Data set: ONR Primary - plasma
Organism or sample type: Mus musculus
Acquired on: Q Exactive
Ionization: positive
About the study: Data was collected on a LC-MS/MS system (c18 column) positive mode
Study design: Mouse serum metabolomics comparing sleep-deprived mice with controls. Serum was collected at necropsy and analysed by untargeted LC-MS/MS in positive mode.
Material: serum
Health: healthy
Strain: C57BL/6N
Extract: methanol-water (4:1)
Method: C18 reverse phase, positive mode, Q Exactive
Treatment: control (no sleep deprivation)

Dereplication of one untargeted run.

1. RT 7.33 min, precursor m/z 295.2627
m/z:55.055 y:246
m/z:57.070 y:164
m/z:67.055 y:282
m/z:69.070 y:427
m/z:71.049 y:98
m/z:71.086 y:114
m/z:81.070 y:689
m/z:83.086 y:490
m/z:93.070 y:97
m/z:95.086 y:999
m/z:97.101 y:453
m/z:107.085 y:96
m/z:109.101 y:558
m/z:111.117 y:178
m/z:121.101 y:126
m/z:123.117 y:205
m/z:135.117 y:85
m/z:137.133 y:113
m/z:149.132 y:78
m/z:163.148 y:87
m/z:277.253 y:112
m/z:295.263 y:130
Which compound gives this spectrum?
Ion formula C19H35O2+; adduct and structure open. Likely class: Fatty Acyls. Estimated probability 1.00.
Peaks:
- 295.263 = C19H35O2+ (precursor)
- 277.253 = C19H33O+
- 163.148 = C12H19+
- 149.132 = C11H17+
- 137.133 = C10H17+
- 135.117 = C10H15+
- 123.117 = C9H15+
- 121.101 = C9H13+
- 111.117 = C8H15+
- 109.101 = C8H13+
- 107.085 = C8H11+
- 97.101 = C7H13+
- 95.086 = C7H11+
- 93.070 = C7H9+
- 83.086 = C6H11+
- 81.070 = C6H9+
- 71.086 = C5H11+
- 71.049 = C4H7O+
- 69.070 = C5H9+
- 67.055 = C5H7+
- 57.070 = C4H9+
- 55.055 = C4H7+

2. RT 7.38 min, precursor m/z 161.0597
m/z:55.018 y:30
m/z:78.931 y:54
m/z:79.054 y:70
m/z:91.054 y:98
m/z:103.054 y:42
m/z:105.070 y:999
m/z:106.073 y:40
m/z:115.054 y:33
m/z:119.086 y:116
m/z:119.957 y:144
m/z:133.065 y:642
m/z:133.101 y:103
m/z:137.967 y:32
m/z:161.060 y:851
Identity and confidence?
Ion formula C10H9O2+; adduct and structure open. Estimated probability 1.00.
Peaks:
- 161.060 = C10H9O2+ (precursor)
- 133.065 = C9H9O+
- 105.070 = C8H9+
- 103.054 = C8H7+
- 91.054 = C7H7+
- 79.054 = C6H7+

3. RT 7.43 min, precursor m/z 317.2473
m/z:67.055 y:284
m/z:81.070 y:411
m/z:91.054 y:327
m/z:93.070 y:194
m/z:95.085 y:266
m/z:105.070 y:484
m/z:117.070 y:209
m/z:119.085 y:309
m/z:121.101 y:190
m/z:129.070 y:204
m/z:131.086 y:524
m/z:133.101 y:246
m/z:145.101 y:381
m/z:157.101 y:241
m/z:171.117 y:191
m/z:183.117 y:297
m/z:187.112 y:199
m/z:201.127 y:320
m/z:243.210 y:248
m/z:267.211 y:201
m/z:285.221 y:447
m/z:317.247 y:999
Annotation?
Ion formula C21H33O2+; adduct and structure open. Estimated probability 1.00.
Peaks:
- 317.247 = C21H33O2+ (precursor)
- 285.221 = C20H29O+
- 267.211 = C20H27+
- 243.210 = C18H27+
- 201.127 = C14H17O+
- 187.112 = C13H15O+
- 171.117 = C13H15+
- 157.101 = C12H13+
- 145.101 = C11H13+
- 133.101 = C10H13+
- 131.086 = C10H11+
- 129.070 = C10H9+
- 121.101 = C9H13+
- 119.085 = C9H11+
- 117.070 = C9H9+
- 105.070 = C8H9+
- 95.085 = C7H11+
- 93.070 = C7H9+
- 91.054 = C7H7+
- 81.070 = C6H9+
- 67.055 = C5H7+

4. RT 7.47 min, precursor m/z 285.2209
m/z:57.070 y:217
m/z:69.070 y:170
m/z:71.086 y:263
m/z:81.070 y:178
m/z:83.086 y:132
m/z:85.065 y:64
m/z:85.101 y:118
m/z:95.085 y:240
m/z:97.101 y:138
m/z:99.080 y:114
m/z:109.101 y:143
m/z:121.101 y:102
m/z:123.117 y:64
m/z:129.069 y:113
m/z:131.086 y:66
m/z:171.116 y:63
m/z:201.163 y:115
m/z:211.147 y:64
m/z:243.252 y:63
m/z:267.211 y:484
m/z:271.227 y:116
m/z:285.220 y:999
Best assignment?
Ion formula C20H29O+; adduct and structure open. Estimated probability 1.00.
Peaks:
- 285.220 = C20H29O+ (precursor)
- 267.211 = C20H27+
- 211.147 = C16H19+
- 201.163 = C15H21+
- 171.116 = C13H15+
- 131.086 = C10H11+
- 129.069 = C10H9+
- 123.117 = C9H15+
- 121.101 = C9H13+
- 109.101 = C8H13+
- 99.080 = C6H11O+
- 97.101 = C7H13+
- 95.085 = C7H11+
- 85.101 = C6H13+
- 85.065 = C5H9O+
- 83.086 = C6H11+
- 81.070 = C6H9+
- 71.086 = C5H11+
- 69.070 = C5H9+
- 57.070 = C4H9+

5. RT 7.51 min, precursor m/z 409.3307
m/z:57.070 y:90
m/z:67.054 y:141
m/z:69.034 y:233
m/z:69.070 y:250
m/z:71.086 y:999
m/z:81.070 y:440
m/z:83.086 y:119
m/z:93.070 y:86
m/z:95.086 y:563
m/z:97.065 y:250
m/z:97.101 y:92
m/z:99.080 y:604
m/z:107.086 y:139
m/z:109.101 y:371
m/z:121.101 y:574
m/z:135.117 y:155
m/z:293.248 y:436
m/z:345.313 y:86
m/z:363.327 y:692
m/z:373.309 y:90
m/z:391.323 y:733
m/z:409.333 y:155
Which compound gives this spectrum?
Ion formula C25H45O4+; adduct and structure open. Estimated probability 0.99.
Peaks:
- 409.333 = C25H45O4+ (precursor)
- 373.309 = C25H41O2+
- 293.248 = C19H33O2+
- 135.117 = C10H15+
- 121.101 = C9H13+
- 109.101 = C8H13+
- 107.086 = C8H11+
- 99.080 = C6H11O+
- 97.101 = C7H13+
- 97.065 = C6H9O+
- 95.086 = C7H11+
- 93.070 = C7H9+
- 83.086 = C6H11+
- 81.070 = C6H9+
- 71.086 = C5H11+
- 69.070 = C5H9+
- 69.034 = C4H5O+
- 67.054 = C5H7+
- 57.070 = C4H9+

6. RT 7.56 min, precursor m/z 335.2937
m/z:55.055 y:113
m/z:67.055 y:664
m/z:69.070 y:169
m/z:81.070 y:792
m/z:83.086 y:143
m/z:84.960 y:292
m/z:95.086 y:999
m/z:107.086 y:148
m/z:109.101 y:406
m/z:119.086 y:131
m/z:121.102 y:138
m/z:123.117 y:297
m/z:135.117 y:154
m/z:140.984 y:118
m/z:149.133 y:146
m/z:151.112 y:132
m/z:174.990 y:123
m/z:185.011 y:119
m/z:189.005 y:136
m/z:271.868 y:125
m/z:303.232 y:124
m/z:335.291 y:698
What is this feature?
Ion formula C22H39O2+; adduct and structure open. Estimated probability 1.00.
Peaks:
- 335.291 = C22H39O2+ (precursor)
- 151.112 = C10H15O+
- 149.133 = C11H17+
- 135.117 = C10H15+
- 123.117 = C9H15+
- 121.102 = C9H13+
- 119.086 = C9H11+
- 109.101 = C8H13+
- 107.086 = C8H11+
- 95.086 = C7H11+
- 83.086 = C6H11+
- 81.070 = C6H9+
- 69.070 = C5H9+
- 67.055 = C5H7+
- 55.055 = C4H7+

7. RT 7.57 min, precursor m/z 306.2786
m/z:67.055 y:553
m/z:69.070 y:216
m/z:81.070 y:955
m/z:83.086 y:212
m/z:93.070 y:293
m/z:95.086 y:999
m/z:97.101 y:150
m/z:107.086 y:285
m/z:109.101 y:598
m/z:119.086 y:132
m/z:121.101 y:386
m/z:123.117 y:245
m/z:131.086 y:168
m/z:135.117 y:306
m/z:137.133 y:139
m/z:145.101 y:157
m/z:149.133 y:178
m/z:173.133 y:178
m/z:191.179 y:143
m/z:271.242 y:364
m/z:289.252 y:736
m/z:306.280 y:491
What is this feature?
Ion formula C20H36NO+; adduct and structure open. Estimated probability 0.99.
Peaks:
- 306.280 = C20H36NO+ (precursor)
- 289.252 = C20H33O+
- 271.242 = C20H31+
- 191.179 = C14H23+
- 149.133 = C11H17+
- 145.101 = C11H13+
- 137.133 = C10H17+
- 135.117 = C10H15+
- 131.086 = C10H11+
- 123.117 = C9H15+
- 121.101 = C9H13+
- 119.086 = C9H11+
- 109.101 = C8H13+
- 107.086 = C8H11+
- 97.101 = C7H13+
- 95.086 = C7H11+
- 93.070 = C7H9+
- 83.086 = C6H11+
- 81.070 = C6H9+
- 69.070 = C5H9+
- 67.055 = C5H7+

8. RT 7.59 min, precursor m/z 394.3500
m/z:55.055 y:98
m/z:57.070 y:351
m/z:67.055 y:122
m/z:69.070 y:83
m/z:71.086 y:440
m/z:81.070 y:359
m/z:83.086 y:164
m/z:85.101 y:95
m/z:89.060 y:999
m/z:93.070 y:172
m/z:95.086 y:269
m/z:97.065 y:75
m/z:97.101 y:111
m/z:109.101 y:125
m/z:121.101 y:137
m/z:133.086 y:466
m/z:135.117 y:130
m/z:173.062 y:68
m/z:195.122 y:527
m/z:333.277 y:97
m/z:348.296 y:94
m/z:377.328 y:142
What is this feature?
Ion C21H48NO5+, likely [M+NH4]+ of C21H44O5; structure open. Likely class: Organooxygen compounds. Estimated probability 0.91.
Structure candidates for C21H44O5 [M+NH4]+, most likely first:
- 0.30 2-[2-[2-(2-tridecoxyethoxy)ethoxy]ethoxy]ethanol, CCCCCCCCCCCCCOCCOCCOCCOCCO
- 0.05 2-[2-[2-[2-(11-methyldodecoxy)ethoxy]ethoxy]ethoxy]ethanol, CC(C)CCCCCCCCCCOCCOCCOCCOCCO
- 0.65 something else
Peaks:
- 195.122 = C8H19O5+
- 135.117 = C10H15+
- 121.101 = C9H13+
- 109.101 = C8H13+
- 97.101 = C7H13+
- 97.065 = C6H9O+
- 95.086 = C7H11+
- 93.070 = C7H9+
- 85.101 = C6H13+
- 83.086 = C6H11+
- 81.070 = C6H9+
- 71.086 = C5H11+
- 69.070 = C5H9+
- 67.055 = C5H7+
- 57.070 = C4H9+
- 55.055 = C4H7+

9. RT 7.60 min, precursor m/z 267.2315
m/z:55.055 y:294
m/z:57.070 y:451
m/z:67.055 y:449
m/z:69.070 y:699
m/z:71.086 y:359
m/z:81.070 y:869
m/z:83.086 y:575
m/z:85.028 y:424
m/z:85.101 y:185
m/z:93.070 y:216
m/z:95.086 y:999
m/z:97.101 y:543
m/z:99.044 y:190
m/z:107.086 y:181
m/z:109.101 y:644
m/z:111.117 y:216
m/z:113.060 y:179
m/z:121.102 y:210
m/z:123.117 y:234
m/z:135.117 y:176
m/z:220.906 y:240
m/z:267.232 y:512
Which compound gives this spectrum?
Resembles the [M+H-H2O]+ spectrum of FA 18:1 (m/z 265.2526); the precursor differs by +O -CH2. (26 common, 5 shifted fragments) That gives C17H31O2+. Treat the relationship as a lead only.
Peaks:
- 267.232 = C17H31O2+ (precursor)
- 135.117 = C10H15+
- 123.117 = C9H15+
- 121.102 = C9H13+
- 113.060 = C6H9O2+
- 111.117 = C8H15+
- 109.101 = C8H13+
- 107.086 = C8H11+
- 99.044 = C5H7O2+
- 97.101 = C7H13+
- 95.086 = C7H11+
- 93.070 = C7H9+
- 85.101 = C6H13+
- 85.028 = C4H5O2+
- 83.086 = C6H11+
- 81.070 = C6H9+
- 71.086 = C5H11+
- 69.070 = C5H9+
- 67.055 = C5H7+
- 57.070 = C4H9+
- 55.055 = C4H7+

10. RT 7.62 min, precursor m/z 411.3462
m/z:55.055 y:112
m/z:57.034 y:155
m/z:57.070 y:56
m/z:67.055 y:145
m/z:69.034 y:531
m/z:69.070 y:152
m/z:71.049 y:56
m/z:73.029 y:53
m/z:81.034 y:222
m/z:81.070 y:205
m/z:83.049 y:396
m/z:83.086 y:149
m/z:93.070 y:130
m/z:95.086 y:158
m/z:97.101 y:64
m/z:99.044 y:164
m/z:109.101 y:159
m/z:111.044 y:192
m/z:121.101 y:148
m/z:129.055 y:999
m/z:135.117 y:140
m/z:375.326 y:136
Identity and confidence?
Ion formula C25H47O4+; adduct and structure open. Estimated probability 0.98.
Peaks:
- 375.326 = C25H43O2+
- 135.117 = C10H15+
- 129.055 = C6H9O3+
- 121.101 = C9H13+
- 111.044 = C6H7O2+
- 109.101 = C8H13+
- 99.044 = C5H7O2+
- 97.101 = C7H13+
- 95.086 = C7H11+
- 93.070 = C7H9+
- 83.086 = C6H11+
- 83.049 = C5H7O+
- 81.070 = C6H9+
- 81.034 = C5H5O+
- 73.029 = C3H5O2+
- 71.049 = C4H7O+
- 69.070 = C5H9+
- 69.034 = C4H5O+
- 67.055 = C5H7+
- 57.070 = C4H9+
- 57.034 = C3H5O+
- 55.055 = C4H7+

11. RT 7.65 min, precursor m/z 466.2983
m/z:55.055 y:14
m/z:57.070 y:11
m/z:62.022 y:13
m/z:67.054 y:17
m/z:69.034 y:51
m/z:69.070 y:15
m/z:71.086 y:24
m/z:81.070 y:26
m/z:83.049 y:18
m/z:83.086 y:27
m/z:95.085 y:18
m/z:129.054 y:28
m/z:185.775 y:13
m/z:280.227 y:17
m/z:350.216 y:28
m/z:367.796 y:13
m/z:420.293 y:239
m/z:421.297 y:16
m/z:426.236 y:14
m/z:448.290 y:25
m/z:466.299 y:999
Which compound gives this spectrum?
The ion is best explained as C26H44NO4S+.
Peaks:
- 466.299 = C26H44NO4S+ (precursor)
- 448.290 = C26H42NO3S+
- 420.293 = C25H42NO2S+
- 350.216 = C20H32NO2S+
- 280.227 = C17H30NO2+
- 129.054 = C6H9O3+
- 95.085 = C7H11+
- 83.086 = C6H11+
- 83.049 = C5H7O+
- 81.070 = C6H9+
- 71.086 = C5H11+
- 69.070 = C5H9+
- 69.034 = C4H5O+
- 67.054 = C5H7+
- 57.070 = C4H9+
- 55.055 = C4H7+

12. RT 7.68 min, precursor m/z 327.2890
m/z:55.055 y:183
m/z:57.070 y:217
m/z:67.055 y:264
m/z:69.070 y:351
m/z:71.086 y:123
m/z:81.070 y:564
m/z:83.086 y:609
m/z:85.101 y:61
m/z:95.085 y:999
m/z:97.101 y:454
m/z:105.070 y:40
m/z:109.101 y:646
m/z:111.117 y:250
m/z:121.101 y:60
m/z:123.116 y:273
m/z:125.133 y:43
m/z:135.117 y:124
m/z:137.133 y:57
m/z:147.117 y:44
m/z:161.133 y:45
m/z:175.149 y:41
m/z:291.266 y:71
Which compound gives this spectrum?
Ion formula C20H39O3+; adduct and structure open. Estimated probability 0.99.
Peaks:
- 161.133 = C12H17+
- 147.117 = C11H15+
- 137.133 = C10H17+
- 135.117 = C10H15+
- 125.133 = C9H17+
- 123.116 = C9H15+
- 121.101 = C9H13+
- 111.117 = C8H15+
- 109.101 = C8H13+
- 105.070 = C8H9+
- 97.101 = C7H13+
- 95.085 = C7H11+
- 85.101 = C6H13+
- 83.086 = C6H11+
- 81.070 = C6H9+
- 71.086 = C5H11+
- 69.070 = C5H9+
- 67.055 = C5H7+
- 57.070 = C4H9+
- 55.055 = C4H7+

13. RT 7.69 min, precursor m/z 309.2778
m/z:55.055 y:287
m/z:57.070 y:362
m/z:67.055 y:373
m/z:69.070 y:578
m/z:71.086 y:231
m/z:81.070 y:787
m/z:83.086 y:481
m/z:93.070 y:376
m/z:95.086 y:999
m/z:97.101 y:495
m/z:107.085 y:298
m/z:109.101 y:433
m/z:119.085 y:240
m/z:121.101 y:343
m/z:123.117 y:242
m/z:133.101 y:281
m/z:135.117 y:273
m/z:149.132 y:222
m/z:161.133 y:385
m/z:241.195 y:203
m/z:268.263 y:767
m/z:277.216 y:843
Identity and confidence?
Ion formula C20H37O2+; adduct and structure open. Estimated probability 1.00.
Peaks:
- 161.133 = C12H17+
- 149.132 = C11H17+
- 135.117 = C10H15+
- 133.101 = C10H13+
- 123.117 = C9H15+
- 121.101 = C9H13+
- 119.085 = C9H11+
- 109.101 = C8H13+
- 107.085 = C8H11+
- 97.101 = C7H13+
- 95.086 = C7H11+
- 93.070 = C7H9+
- 83.086 = C6H11+
- 81.070 = C6H9+
- 71.086 = C5H11+
- 69.070 = C5H9+
- 67.055 = C5H7+
- 57.070 = C4H9+
- 55.055 = C4H7+

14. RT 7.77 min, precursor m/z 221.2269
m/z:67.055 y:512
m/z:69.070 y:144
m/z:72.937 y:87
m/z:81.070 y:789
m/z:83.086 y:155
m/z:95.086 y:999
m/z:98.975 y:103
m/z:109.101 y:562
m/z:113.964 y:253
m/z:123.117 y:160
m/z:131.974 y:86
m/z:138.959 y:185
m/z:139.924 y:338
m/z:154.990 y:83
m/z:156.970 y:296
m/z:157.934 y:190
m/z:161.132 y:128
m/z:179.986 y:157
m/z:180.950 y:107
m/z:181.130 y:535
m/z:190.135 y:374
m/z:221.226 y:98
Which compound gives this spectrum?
Ion formula C16H29+; adduct and structure open. Estimated probability 0.95.
Peaks:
- 221.226 = C16H29+ (precursor)
- 123.117 = C9H15+
- 109.101 = C8H13+
- 95.086 = C7H11+
- 83.086 = C6H11+
- 81.070 = C6H9+
- 69.070 = C5H9+
- 67.055 = C5H7+

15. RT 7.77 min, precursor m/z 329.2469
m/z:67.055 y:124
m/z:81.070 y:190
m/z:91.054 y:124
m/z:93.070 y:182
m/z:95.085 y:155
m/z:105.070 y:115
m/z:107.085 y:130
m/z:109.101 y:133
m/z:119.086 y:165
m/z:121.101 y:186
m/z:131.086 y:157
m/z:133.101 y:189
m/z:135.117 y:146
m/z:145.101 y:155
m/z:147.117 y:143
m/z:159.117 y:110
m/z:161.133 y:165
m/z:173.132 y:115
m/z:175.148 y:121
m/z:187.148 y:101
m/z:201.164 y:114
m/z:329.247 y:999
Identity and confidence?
Ion formula C22H33O2+; adduct and structure open. Likely class: Fatty Acyls. Estimated probability 1.00.
Peaks:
- 329.247 = C22H33O2+ (precursor)
- 201.164 = C15H21+
- 187.148 = C14H19+
- 175.148 = C13H19+
- 173.132 = C13H17+
- 161.133 = C12H17+
- 159.117 = C12H15+
- 147.117 = C11H15+
- 145.101 = C11H13+
- 135.117 = C10H15+
- 133.101 = C10H13+
- 131.086 = C10H11+
- 121.101 = C9H13+
- 119.086 = C9H11+
- 109.101 = C8H13+
- 107.085 = C8H11+
- 105.070 = C8H9+
- 95.085 = C7H11+
- 93.070 = C7H9+
- 91.054 = C7H7+
- 81.070 = C6H9+
- 67.055 = C5H7+

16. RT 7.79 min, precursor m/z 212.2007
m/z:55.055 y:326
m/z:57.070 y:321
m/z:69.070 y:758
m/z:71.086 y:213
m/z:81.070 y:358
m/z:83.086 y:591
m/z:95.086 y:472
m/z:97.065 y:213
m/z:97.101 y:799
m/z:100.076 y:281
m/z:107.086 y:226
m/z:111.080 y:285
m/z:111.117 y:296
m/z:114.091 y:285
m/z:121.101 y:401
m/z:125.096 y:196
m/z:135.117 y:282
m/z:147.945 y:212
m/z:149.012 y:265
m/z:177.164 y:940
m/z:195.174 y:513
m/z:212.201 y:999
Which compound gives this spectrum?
Ion formula C13H26NO+; adduct and structure open. Estimated probability 1.00.
Peaks:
- 212.201 = C13H26NO+ (precursor)
- 195.174 = C13H23O+
- 177.164 = C13H21+
- 135.117 = C10H15+
- 125.096 = C8H13O+
- 114.091 = C6H12NO+
- 111.117 = C8H15+
- 111.080 = C7H11O+
- 107.086 = C8H11+
- 100.076 = C5H10NO+
- 97.101 = C7H13+
- 97.065 = C6H9O+
- 95.086 = C7H11+
- 83.086 = C6H11+
- 81.070 = C6H9+
- 71.086 = C5H11+
- 69.070 = C5H9+
- 57.070 = C4H9+
- 55.055 = C4H7+

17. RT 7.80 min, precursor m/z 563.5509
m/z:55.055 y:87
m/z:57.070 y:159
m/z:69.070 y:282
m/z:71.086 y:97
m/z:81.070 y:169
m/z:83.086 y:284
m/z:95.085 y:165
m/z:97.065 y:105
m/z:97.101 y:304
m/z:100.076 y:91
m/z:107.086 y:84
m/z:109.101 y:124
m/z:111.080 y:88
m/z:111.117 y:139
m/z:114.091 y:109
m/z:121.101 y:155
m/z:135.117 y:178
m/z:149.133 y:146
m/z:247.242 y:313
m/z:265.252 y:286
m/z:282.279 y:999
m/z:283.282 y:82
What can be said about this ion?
Ion formula C36H71N2O2+; adduct and structure open. Likely class: Fatty Acyls. Estimated probability 1.00.
Peaks:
- 282.279 = C18H36NO+
- 265.252 = C18H33O+
- 247.242 = C18H31+
- 149.133 = C11H17+
- 135.117 = C10H15+
- 121.101 = C9H13+
- 114.091 = C6H12NO+
- 111.117 = C8H15+
- 111.080 = C7H11O+
- 109.101 = C8H13+
- 107.086 = C8H11+
- 100.076 = C5H10NO+
- 97.101 = C7H13+
- 97.065 = C6H9O+
- 95.085 = C7H11+
- 83.086 = C6H11+
- 81.070 = C6H9+
- 71.086 = C5H11+
- 69.070 = C5H9+
- 57.070 = C4H9+
- 55.055 = C4H7+

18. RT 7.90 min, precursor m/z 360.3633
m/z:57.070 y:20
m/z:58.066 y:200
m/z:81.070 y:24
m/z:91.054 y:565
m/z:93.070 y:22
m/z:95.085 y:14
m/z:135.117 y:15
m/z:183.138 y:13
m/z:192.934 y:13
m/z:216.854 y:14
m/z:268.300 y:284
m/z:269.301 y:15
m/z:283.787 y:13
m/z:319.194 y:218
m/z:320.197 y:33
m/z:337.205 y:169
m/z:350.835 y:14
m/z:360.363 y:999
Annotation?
[M]+ of C25H46N: Cetalkonium, CCCCCCCCCCCCCCCC[N+](C)(C)Cc1ccccc1, or an isomer much like it. Likely class: Benzene and substituted derivatives. Estimated probability 0.97.
Structure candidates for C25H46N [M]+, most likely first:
- 0.97 Cetalkonium, CCCCCCCCCCCCCCCC[N+](C)(C)Cc1ccccc1
- 0.03 something else
Peaks:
- 360.363 = C25H46N+ (precursor)
- 268.300 = C18H38N+
- 91.054 = C7H7+
- 81.070 = C6H9+
- 58.066 = C3H8N+

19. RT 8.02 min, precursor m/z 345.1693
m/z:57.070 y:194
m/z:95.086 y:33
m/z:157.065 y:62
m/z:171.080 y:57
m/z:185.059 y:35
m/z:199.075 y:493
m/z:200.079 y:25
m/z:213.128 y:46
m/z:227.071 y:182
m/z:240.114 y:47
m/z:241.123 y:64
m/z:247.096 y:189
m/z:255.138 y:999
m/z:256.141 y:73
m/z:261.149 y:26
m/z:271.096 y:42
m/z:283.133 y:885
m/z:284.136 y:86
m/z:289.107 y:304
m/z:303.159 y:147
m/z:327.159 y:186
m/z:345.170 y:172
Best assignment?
Ion formula C20H25O5+; adduct and structure open. Estimated probability 0.99.
Peaks:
- 345.170 = C20H25O5+ (precursor)
- 327.159 = C20H23O4+
- 303.159 = C18H23O4+
- 289.107 = C16H17O5+
- 283.133 = C18H19O3+
- 271.096 = C16H15O4+
- 255.138 = C17H19O2+
- 247.096 = C14H15O4+
- 241.123 = C16H17O2+
- 227.071 = C14H11O3+
- 213.128 = C15H17O+
- 199.075 = C13H11O2+
- 171.080 = C12H11O+
- 157.065 = C11H9O+
- 57.070 = C4H9+

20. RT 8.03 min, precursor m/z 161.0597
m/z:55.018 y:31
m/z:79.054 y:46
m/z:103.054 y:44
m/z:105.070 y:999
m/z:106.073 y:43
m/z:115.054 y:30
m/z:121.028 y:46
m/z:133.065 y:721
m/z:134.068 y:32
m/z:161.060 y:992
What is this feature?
Ion formula C10H9O2+; adduct and structure open. Estimated probability 1.00.
Peaks:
- 161.060 = C10H9O2+ (precursor)
- 133.065 = C9H9O+
- 121.028 = C7H5O2+
- 105.070 = C8H9+
- 103.054 = C8H7+
- 79.054 = C6H7+

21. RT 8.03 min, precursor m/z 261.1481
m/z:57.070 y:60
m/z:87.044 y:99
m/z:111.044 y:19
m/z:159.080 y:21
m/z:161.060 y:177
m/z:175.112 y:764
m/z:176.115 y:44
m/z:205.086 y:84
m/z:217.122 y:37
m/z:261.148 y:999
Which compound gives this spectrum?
Ion formula C16H21O3+; adduct and structure open. Estimated probability 0.97.
Peaks:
- 261.148 = C16H21O3+ (precursor)
- 217.122 = C14H17O2+
- 205.086 = C12H13O3+
- 175.112 = C12H15O+
- 161.060 = C10H9O2+
- 87.044 = C4H7O2+
- 57.070 = C4H9+

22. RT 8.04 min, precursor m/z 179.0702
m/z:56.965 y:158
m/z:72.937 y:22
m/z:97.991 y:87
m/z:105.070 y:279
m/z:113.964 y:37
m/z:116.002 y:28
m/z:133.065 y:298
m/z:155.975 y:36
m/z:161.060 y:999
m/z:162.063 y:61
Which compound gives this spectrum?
Ion C10H11O3+, likely [M+H]+ of C10H10O3; structure open. Estimated probability 0.95.
Peaks:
- 161.060 = C10H9O2+
- 133.065 = C9H9O+
- 105.070 = C8H9+

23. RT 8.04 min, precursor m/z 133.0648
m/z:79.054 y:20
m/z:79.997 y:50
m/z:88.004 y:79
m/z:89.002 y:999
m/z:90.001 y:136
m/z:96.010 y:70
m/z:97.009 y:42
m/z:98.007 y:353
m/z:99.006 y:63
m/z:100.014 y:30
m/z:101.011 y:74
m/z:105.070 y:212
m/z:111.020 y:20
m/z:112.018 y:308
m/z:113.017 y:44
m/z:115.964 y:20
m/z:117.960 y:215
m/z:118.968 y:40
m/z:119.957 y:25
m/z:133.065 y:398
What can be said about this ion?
Ion formula C9H9O+; adduct and structure open. Possibly formed in the source. Estimated probability 0.98.
Peaks:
- 133.065 = C9H9O+ (precursor)
- 105.070 = C8H9+

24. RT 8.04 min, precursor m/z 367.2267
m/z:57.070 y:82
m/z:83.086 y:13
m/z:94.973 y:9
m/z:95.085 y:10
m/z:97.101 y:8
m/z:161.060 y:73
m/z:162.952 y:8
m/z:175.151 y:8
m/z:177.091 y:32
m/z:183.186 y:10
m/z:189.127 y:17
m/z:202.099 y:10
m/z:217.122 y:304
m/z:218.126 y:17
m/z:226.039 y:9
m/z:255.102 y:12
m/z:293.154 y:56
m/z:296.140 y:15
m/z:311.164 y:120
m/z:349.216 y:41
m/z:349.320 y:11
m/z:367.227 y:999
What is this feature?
Ion formula C24H31O3+; adduct and structure open. Estimated probability 0.99.
Peaks:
- 367.227 = C24H31O3+ (precursor)
- 349.216 = C24H29O2+
- 311.164 = C20H23O3+
- 293.154 = C20H21O2+
- 255.102 = C16H15O3+
- 217.122 = C14H17O2+
- 189.127 = C13H17O+
- 177.091 = C11H13O2+
- 161.060 = C10H9O2+
- 83.086 = C6H11+
- 57.070 = C4H9+

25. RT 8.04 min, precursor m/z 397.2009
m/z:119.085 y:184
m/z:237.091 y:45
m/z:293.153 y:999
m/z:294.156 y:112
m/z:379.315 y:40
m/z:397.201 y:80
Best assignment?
Level 4: C24H29O5+.
Peaks:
- 397.201 = C24H29O5+ (precursor)
- 293.153 = C20H21O2+
- 237.091 = C16H13O2+
- 119.085 = C9H11+
